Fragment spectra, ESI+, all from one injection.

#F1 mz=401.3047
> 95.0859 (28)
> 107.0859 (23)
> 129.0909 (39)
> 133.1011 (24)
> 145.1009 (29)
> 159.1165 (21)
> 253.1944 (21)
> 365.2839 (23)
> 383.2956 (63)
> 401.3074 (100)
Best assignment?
Level 3: related to the [M+H-2H2O]+ ion of Muricholic acid, CC(CCC(=O)O)C1CCC2C3C(O)C(O)C4CC(O)CCC4(C)C3CCC12C, with +C2H4 (+28.0313 Da). That gives C26H41O3+. The link is tentative. Eluted at 3.8 min.
Annotated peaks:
  m/z 95.0859 C7H11+
  m/z 107.0859 C8H11+
  m/z 129.0909 C7H13O2+
  m/z 133.1011 C10H13+
  m/z 145.1009 C11H13+
  m/z 159.1165 C12H15+
  m/z 365.2839 C26H37O+
  m/z 383.2956 C26H39O2+
  m/z 401.3074 C26H41O3+ (precursor)

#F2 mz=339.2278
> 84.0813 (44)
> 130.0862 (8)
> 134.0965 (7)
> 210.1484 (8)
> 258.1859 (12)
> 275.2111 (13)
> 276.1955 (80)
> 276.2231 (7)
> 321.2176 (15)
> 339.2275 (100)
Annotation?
Tentative composition C18H31N2O4+. Eluted at 2.5 min.
Annotated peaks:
  m/z 84.0813 C5H10N+
  m/z 130.0862 C6H12NO2+
  m/z 134.0965 C9H12N+
  m/z 210.1484 C12H20NO2+
  m/z 258.1859 C17H24NO+
  m/z 275.2111 C17H27N2O+
  m/z 276.1955 C17H26NO2+
  m/z 321.2176 C18H29N2O3+
  m/z 339.2275 C18H31N2O4+ (precursor)
Structure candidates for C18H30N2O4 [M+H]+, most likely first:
  NC(CCCCn1cccc1CCCCCCCC(=O)O)C(=O)O (in silico) 16%
  not listed 84%

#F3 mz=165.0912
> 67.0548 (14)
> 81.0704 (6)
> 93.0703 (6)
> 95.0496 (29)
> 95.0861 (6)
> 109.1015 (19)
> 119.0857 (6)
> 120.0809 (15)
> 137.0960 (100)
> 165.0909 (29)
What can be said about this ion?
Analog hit: Safranal | CC1=C(C=O)C(C)(C)CC=C1 | [M+H]+ | delta +13.9793 | +O -H2. Formula C10H12O2, [M+H]+. Suggests CH2 oxidized to a carbonyl. The scaffold is a hypothesis. Eluted at 2.5 min.
Annotated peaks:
  m/z 67.0548 C5H7+
  m/z 81.0704 C6H9+
  m/z 93.0703 C7H9+
  m/z 95.0496 C6H7O+
  m/z 95.0861 C7H11+
  m/z 109.1015 C8H13+
  m/z 137.0960 C9H13O+
  m/z 165.0909 C10H13O2+ (precursor)

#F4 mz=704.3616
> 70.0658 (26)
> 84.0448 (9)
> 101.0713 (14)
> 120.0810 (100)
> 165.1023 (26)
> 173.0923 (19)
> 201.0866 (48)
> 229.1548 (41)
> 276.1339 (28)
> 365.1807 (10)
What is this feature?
Composition C33H50N7O10+; not identified further. Class: Polypeptides. Eluted at 3.1 min.
Annotated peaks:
  m/z 70.0658 C4H8N+
  m/z 84.0448 C4H6NO+
  m/z 101.0713 C4H9N2O+
  m/z 120.0810 C8H10N+
  m/z 165.1023 C9H13N2O+
  m/z 173.0923 C7H13N2O3+
  m/z 201.0866 C8H13N2O4+
  m/z 229.1548 C11H21N2O3+
  m/z 276.1339 C14H18N3O3+
  m/z 365.1807 C16H29O9+

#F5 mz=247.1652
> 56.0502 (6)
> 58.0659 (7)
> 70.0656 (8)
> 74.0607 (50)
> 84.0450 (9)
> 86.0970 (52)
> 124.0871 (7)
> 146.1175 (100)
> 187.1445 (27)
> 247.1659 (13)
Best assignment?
Ion C11H23N2O4+, likely [M+H]+ of C11H22N2O4; structure open. Class: Carboxylic acids and derivatives. Eluted at 2.2 min.
Annotated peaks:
  m/z 56.0502 C3H6N+
  m/z 58.0659 C3H8N+
  m/z 70.0656 C4H8N+
  m/z 74.0607 C3H8NO+
  m/z 84.0450 C4H6NO+
  m/z 86.0970 C5H12N+
  m/z 146.1175 C7H16NO2+
  m/z 187.1445 C9H19N2O2+
  m/z 247.1659 C11H23N2O4+ (precursor)
Structure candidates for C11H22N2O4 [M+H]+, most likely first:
  COC(=O)C(CC(C)C)NC(=O)C(N)C(C)O (in silico) 10%
  CCC(C)C(NC(=O)C(N)C(C)O)C(=O)OC (in silico) 3%
  not listed 87%

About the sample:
Source: Rattus norvegicus
Instrument: Q Exactive
Study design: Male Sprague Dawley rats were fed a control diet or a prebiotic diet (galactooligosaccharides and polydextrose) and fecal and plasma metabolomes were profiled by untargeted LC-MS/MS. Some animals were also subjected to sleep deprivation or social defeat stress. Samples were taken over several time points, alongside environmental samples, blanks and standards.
Material: feces
Treatment: control diet
Extract: methanol-water methanol-water (1:1)
Strain: Sprague Dawley
Method: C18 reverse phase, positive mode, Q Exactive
Latitude and longitude as deposited: 42.06 N, 87.67 W
Time: time point 2
Title: ONR Primary - Stool and Plasma
Tags: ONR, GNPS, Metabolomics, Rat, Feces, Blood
